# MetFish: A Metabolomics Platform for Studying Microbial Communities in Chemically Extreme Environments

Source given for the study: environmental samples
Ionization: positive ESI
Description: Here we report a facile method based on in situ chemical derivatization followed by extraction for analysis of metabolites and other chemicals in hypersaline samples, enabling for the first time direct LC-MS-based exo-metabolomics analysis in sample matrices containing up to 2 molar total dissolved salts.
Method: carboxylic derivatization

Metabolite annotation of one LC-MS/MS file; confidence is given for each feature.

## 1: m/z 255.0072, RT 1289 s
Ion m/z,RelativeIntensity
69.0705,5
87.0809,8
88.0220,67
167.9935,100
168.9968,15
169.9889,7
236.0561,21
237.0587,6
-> Ion C10H11N2S3+, likely [M+H]+ of C10H10N2S3; structure open. (p = 0.91).
Possible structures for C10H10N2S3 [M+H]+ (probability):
  0.26 1,3-benzothiazol-2-yl N,N-dimethylcarbamodithioate, CN(C)C(=S)Sc1nc2ccccc2s1
  0.03 c1ccc2sc(SC3NCCS3)nc2c1 (in silico)
  0.71 other
Peaks:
  167.9935 C7H6NS2+ (loss of C3H5NS)
  88.0220 C3H6NS+

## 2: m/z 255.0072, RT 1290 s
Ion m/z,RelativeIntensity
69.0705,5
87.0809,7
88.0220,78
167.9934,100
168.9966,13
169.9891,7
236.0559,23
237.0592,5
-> Ion C10H11N2S3+, likely [M+H]+ of C10H10N2S3; structure open. (p = 0.91).
Possible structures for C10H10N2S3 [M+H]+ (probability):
  0.26 1,3-benzothiazol-2-yl N,N-dimethylcarbamodithioate, CN(C)C(=S)Sc1nc2ccccc2s1
  0.03 c1ccc2sc(SC3NCCS3)nc2c1 (in silico)
  0.71 other
Peaks:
  167.9934 C7H6NS2+ (loss of C3H5NS)
  88.0220 C3H6NS+

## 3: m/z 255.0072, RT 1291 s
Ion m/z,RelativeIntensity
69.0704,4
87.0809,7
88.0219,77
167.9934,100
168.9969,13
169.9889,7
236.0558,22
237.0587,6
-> Ion C10H11N2S3+, likely [M+H]+ of C10H10N2S3; structure open. Likely class: Benzothiazoles. (p = 0.91).
Possible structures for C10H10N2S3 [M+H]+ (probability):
  0.26 1,3-benzothiazol-2-yl N,N-dimethylcarbamodithioate, CN(C)C(=S)Sc1nc2ccccc2s1
  0.03 c1ccc2sc(SC3NCCS3)nc2c1 (in silico)
  0.71 other
Peaks:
  167.9934 C7H6NS2+ (loss of C3H5NS)
  88.0219 C3H6NS+

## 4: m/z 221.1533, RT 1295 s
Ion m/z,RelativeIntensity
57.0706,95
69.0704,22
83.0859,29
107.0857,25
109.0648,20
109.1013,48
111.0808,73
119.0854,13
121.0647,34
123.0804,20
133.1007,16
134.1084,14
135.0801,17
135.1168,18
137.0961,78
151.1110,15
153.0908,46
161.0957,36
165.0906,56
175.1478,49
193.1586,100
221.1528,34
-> The ion is C14H21O2+. (p = 1.00).
Peaks:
  221.1528 C14H21O2+ precursor
  193.1586 C13H21O+ (loss of CO)
  175.1478 C13H19+ (loss of CH2O2)
  165.0906 C10H13O2+ (loss of C4H8)
  161.0957 C11H13O+ (loss of C3H8O)
  153.0908 C9H13O2+ (loss of C5H8)
  137.0961 C9H13O+ (loss of C5H8O)
  135.1168 C10H15+ (loss of C4H6O2)
  135.0801 C9H11O+ (loss of C5H10O)
  134.1084 C10H14+•
  133.1007 C10H13+ (loss of C4H8O2)
  123.0804 C8H11O+ (loss of C6H10O)
  121.0647 C8H9O+
  119.0854 C9H11+
  111.0808 C7H11O+
  109.1013 C8H13+
  109.0648 C7H9O+
  107.0857 C8H11+
  83.0859 C6H11+
  69.0704 C5H9+
  57.0706 C4H9+

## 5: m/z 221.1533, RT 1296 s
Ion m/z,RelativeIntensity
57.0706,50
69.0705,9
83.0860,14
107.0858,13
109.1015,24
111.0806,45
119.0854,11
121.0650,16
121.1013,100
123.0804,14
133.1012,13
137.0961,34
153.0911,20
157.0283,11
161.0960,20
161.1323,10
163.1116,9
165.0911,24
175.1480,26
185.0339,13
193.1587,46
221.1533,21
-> The ion is C14H21O2+. (p = 1.00).
Peaks:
  221.1533 C14H21O2+ precursor
  193.1587 C13H21O+ (loss of CO)
  175.1480 C13H19+ (loss of CH2O2)
  165.0911 C10H13O2+ (loss of C4H8)
  163.1116 C11H15O+ (loss of C3H6O)
  161.1323 C12H17+ (loss of C2H4O2)
  161.0960 C11H13O+ (loss of C3H8O)
  153.0911 C9H13O2+ (loss of C5H8)
  137.0961 C9H13O+ (loss of C5H8O)
  133.1012 C10H13+ (loss of C4H8O2)
  123.0804 C8H11O+ (loss of C6H10O)
  121.1013 C9H13+
  121.0650 C8H9O+
  119.0854 C9H11+
  111.0806 C7H11O+
  109.1015 C8H13+
  107.0858 C8H11+
  83.0860 C6H11+
  69.0705 C5H9+
  57.0706 C4H9+

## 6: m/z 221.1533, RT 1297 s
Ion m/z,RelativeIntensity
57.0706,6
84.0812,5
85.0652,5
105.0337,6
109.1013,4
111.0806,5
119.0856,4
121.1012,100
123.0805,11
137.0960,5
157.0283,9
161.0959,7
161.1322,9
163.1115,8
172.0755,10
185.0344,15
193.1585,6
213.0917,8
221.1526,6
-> The ion is C14H21O2+. (p = 1.00).
Peaks:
  221.1526 C14H21O2+ precursor
  193.1585 C13H21O+ (loss of CO)
  163.1115 C11H15O+ (loss of C3H6O)
  161.1322 C12H17+ (loss of C2H4O2)
  161.0959 C11H13O+ (loss of C3H8O)
  137.0960 C9H13O+ (loss of C5H8O)
  123.0805 C8H11O+ (loss of C6H10O)
  121.1012 C9H13+
  119.0856 C9H11+
  111.0806 C7H11O+
  109.1013 C8H13+
  105.0337 C7H5O+
  85.0652 C5H9O+
  57.0706 C4H9+

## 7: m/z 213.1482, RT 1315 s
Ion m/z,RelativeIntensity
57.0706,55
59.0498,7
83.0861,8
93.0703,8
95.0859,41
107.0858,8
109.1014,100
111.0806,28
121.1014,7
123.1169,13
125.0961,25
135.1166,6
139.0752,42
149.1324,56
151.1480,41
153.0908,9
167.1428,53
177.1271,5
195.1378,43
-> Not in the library, but it fragments like 2-((1S)-1-Hydroxypentyl)-4-methoxy-2,3-dihydropyran-6-one (CCCCC(O)C1CC(OC)=CC(=O)O1) offset by -1.9793 = +CH2 -O. (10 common, 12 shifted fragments) So [M+H]+ of C12H20O3. The link is tentative.
Peaks:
  195.1378 C12H19O2+ (loss of H2O)
  177.1271 C12H17O+ (loss of 2 H2O)
  167.1428 C11H19O+ (loss of CH2O2)
  151.1480 C11H19+ (loss of CH2O3)
  149.1324 C11H17+ (loss of CH2O2 + H2O)
  139.0752 C8H11O2+ (loss of C4H10O)
  135.1166 C10H15+ (loss of C2H6O3)
  121.1014 C9H13+ (loss of C3H8O3)
  111.0806 C7H11O+
  109.1014 C8H13+
  107.0858 C8H11+
  95.0859 C7H11+
  93.0703 C7H9+
  83.0861 C6H11+
  57.0706 C4H9+

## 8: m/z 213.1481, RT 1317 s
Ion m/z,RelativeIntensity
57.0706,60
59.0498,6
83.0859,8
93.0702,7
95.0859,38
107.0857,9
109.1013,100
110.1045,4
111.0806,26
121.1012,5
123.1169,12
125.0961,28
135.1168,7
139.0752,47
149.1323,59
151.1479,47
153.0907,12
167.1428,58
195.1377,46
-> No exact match. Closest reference: 2-((1S)-1-Hydroxypentyl)-4-methoxy-2,3-dihydropyran-6-one, CCCCC(O)C1CC(OC)=CC(=O)O1 ([M+H]+ 215.1278), shifted by -1.9793 (+CH2 -O). 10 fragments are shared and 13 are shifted. So [M+H]+ of C12H20O3. The link is tentative.
Peaks:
  195.1377 C12H19O2+ (loss of H2O)
  167.1428 C11H19O+ (loss of CH2O2)
  151.1479 C11H19+ (loss of CH2O3)
  149.1323 C11H17+ (loss of CH2O2 + H2O)
  139.0752 C8H11O2+ (loss of C4H10O)
  135.1168 C10H15+ (loss of C2H6O3)
  121.1012 C9H13+ (loss of C3H8O3)
  111.0806 C7H11O+
  109.1013 C8H13+
  107.0857 C8H11+
  95.0859 C7H11+
  93.0702 C7H9+
  83.0859 C6H11+
  57.0706 C4H9+
